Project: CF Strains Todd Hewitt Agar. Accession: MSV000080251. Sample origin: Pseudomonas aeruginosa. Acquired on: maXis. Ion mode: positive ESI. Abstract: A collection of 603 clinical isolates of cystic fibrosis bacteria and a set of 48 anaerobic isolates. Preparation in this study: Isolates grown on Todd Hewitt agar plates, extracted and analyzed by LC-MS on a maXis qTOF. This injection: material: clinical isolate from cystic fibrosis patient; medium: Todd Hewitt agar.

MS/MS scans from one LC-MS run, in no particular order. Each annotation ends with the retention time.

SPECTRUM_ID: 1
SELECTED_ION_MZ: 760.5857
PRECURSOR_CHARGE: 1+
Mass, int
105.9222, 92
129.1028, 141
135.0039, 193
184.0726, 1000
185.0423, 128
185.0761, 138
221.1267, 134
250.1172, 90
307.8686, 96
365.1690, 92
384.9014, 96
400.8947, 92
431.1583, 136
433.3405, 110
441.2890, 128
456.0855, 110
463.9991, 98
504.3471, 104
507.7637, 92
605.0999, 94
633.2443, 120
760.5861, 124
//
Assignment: [M+H]+ of PC 34:1, C42H82NO8P (rule-based lipid annotation). Retention 8.10 min.
Fragment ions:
184.0726: C5H15NO4P+
185.0423: C8H9O5+
365.1690: C16H30O7P+
433.3405: C24H50O4P+
504.3471: C26H51NO6P+
760.5861: precursor

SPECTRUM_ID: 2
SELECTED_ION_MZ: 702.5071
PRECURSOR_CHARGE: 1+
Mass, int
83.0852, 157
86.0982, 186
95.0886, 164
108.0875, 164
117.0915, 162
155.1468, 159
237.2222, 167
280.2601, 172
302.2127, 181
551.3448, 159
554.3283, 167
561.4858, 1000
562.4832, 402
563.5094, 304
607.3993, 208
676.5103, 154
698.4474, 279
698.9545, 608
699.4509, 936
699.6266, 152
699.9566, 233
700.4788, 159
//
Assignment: [M+H]+ of PE 33:2, C38H72NO8P (rule-based lipid annotation). Only the total of carbons and double bonds is known. Retention 9.91 min.
Fragment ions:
83.0852: C6H11+
117.0915: C6H13O2+
237.2222: C16H29O+
302.2127: C19H28NO2+
561.4858: C36H65O4+
562.4832: C35H64NO4+

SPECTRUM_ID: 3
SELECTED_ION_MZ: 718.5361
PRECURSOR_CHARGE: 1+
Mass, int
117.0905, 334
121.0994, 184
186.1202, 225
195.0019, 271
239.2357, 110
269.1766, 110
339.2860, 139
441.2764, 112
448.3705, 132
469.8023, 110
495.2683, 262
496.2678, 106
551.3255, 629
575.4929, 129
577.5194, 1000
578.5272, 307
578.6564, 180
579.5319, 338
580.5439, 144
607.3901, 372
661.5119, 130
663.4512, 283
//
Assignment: Level 3: PE 34:1 | C39H76NO8P | [M+H]+. Sum composition; the individual chains are not resolved. Retention 9.43 min.
Fragment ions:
117.0905: C6H13O2+
239.2357: C16H31O+
339.2860: C21H39O3+
577.5194: C37H69O4+
578.5272: C33H73NO4P+
579.5319: C37H71O4+
661.5119: C37H74O7P+ (C2H3NO lost)

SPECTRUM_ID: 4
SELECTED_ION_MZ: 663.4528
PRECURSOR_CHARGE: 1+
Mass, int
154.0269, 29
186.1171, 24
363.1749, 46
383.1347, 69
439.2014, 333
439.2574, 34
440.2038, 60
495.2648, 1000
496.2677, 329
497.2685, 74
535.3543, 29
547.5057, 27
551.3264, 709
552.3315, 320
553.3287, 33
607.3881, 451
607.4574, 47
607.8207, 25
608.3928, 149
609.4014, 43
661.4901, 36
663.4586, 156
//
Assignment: Neutral formula C42H63O4P ([M+H]+); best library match Tris(2,4-di-tert-butylphenyl)phosphate, SMILES CC(C)(C)c1ccc(OP(=O)(Oc2ccc(C(C)(C)C)cc2C(C)(C)C)Oc2ccc(C(C)(C)C)cc2C(C)(C)C)c(C(C)(C)C)c1. Compound class: Organic phosphoric acids and derivatives. Retention 9.23 min.
Fragment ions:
439.2014: C26H32O4P+
495.2648: C30H40O4P+
551.3264: C34H48O4P+
607.3881: C38H56O4P+ (C4H8 lost)
609.4014: C38H58O4P+ (C4H6 lost)
663.4586: precursor

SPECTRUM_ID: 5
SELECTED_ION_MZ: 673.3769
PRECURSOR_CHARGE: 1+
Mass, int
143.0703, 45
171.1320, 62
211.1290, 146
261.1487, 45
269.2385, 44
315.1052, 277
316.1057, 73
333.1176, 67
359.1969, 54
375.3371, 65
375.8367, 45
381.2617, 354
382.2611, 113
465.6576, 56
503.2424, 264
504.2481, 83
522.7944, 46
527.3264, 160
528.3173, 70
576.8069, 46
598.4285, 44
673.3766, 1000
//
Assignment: Ion formula C32H58NaO13+; adduct and structure open. Estimated probability 0.90. Retention 6.88 min.
Ranked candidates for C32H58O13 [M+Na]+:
Rha-Rha-C10-C10, CCCCCCCC(CC(=O)O)OC(=O)CC(CCCCCCC)OC1OC(C)C(O)C(O)C1OC1OC(C)C(O)C(O)C1O 30%
CCCCCCCC(CC(=O)O)OC(=O)CC(CCCCCCC)OC1OC(C)C(O)C(OC2OC(C)C(O)C(O)C2O)C1O 13%
CCCCCC(C)C(CC(=O)O)OC(=O)CC(OC1OC(C)C(O)C(O)C1OC1OC(C)C(O)C(O)C1O)C(C)CCCCC 9%
none of these 48%
Fragment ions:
143.0703: C7H11O3+
211.1290: C10H20NaO3+
261.1487: C16H21O3+
333.1176: C14H21O9+
503.2424: C22H40NaO11+
673.3766: precursor
